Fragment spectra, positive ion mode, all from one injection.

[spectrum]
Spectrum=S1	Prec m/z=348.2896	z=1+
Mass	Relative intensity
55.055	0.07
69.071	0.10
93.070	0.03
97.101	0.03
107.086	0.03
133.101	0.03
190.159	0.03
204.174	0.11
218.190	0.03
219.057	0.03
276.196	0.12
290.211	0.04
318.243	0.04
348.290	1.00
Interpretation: Composition C22H38NO2+; not identified further. Likely class: Carboxylic acids and derivatives. Retention 347 s.
Peak assignments: m/z 55.055 C4H7+; m/z 69.071 C5H9+; m/z 93.070 C7H9+; m/z 97.101 C7H13+; m/z 107.086 C8H11+; m/z 133.101 C10H13+; m/z 190.159 C13H20N+; m/z 204.174 C14H22N+; m/z 276.196 C17H26NO2+ (C5H12 lost); m/z 290.211 C18H28NO2+ (C4H10 lost); m/z 318.243 C20H32NO2+ (C2H6 lost); m/z 348.290 precursor

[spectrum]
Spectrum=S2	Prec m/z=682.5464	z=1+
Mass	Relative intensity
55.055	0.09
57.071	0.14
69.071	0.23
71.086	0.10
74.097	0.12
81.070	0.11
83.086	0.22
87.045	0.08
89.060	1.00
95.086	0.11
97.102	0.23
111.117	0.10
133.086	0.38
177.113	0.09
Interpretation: Ion C36H76NO10+, likely [M+NH4]+ of C36H72O10; structure open. Retention 348 s.
Peak assignments: m/z 55.055 C4H7+; m/z 57.071 C4H9+; m/z 69.071 C5H9+; m/z 71.086 C5H11+; m/z 81.070 C6H9+; m/z 83.086 C6H11+; m/z 87.045 C4H7O2+; m/z 95.086 C7H11+; m/z 97.102 C7H13+; m/z 111.117 C8H15+
Chance of each structure for C36H72O10 [M+NH4]+: CCCCCCCCC=CCCCCCCCCOCCOCCOCCOCCOCCOCCOCCOCCOCCO, p=49%; other, p=51%

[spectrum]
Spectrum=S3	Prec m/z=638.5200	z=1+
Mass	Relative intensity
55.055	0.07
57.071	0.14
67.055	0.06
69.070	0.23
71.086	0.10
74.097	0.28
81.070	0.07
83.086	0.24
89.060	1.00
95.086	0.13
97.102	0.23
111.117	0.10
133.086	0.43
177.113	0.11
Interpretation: Composition C34H72NO9+; not identified further. Retention 348 s.
Peak assignments: m/z 55.055 C4H7+; m/z 57.071 C4H9+; m/z 67.055 C5H7+; m/z 69.070 C5H9+; m/z 71.086 C5H11+; m/z 81.070 C6H9+; m/z 83.086 C6H11+; m/z 95.086 C7H11+; m/z 97.102 C7H13+; m/z 111.117 C8H15+

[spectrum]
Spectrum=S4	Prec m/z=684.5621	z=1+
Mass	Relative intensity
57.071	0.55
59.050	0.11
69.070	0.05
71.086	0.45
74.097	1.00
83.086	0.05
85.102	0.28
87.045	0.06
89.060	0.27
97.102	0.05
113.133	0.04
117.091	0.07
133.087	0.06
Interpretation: Composition C36H78NO10+; not identified further. Retention 350 s.
Peak assignments: m/z 57.071 C4H9+; m/z 59.050 C3H7O+; m/z 69.070 C5H9+; m/z 71.086 C5H11+; m/z 83.086 C6H11+; m/z 85.102 C6H13+; m/z 87.045 C4H7O2+; m/z 97.102 C7H13+; m/z 113.133 C8H17+; m/z 117.091 C6H13O2+

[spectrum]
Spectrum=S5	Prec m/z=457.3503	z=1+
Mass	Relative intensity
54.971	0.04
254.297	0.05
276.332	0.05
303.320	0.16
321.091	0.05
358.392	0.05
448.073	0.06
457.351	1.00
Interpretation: Not annotated. Retention 355 s.

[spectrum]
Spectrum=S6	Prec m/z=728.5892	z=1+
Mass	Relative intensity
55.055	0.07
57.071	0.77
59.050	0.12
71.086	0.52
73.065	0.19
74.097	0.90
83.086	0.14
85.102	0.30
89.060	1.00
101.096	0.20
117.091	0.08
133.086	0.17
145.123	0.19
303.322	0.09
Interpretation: Composition C38H82NO11+; not identified further. Likely class: Organooxygen compounds. Retention 356 s.
Peak assignments: m/z 55.055 C4H7+; m/z 57.071 C4H9+; m/z 59.050 C3H7O+; m/z 71.086 C5H11+; m/z 73.065 C4H9O+; m/z 83.086 C6H11+; m/z 85.102 C6H13+; m/z 101.096 C6H13O+; m/z 117.091 C6H13O2+; m/z 145.123 C8H17O2+

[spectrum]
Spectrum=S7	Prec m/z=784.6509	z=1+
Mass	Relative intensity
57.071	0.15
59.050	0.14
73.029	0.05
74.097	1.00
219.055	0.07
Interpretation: Unknown. Retention 364 s.

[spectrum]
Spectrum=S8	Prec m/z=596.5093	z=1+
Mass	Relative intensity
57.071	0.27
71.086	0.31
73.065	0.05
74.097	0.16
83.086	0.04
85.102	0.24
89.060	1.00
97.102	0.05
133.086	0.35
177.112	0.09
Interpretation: Ion C32H70NO8+, likely [M+NH4]+ of C32H66O8; structure open. Likely class: Organooxygen compounds. Retention 365 s.
Peak assignments: m/z 57.071 C4H9+; m/z 71.086 C5H11+; m/z 73.065 C4H9O+; m/z 83.086 C6H11+; m/z 85.102 C6H13+; m/z 97.102 C7H13+
Chance of each structure for C32H66O8 [M+NH4]+: CCCCCCCCCCCCCCCCCCOCCOCCOCCOCCOCCOCCOCCO, p=51%; other, p=49%

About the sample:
Sample origin: Staphylococcus
MS platform: Q Exactive HF
Preparation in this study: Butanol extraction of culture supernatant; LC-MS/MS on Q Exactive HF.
Medium: BHI
Study: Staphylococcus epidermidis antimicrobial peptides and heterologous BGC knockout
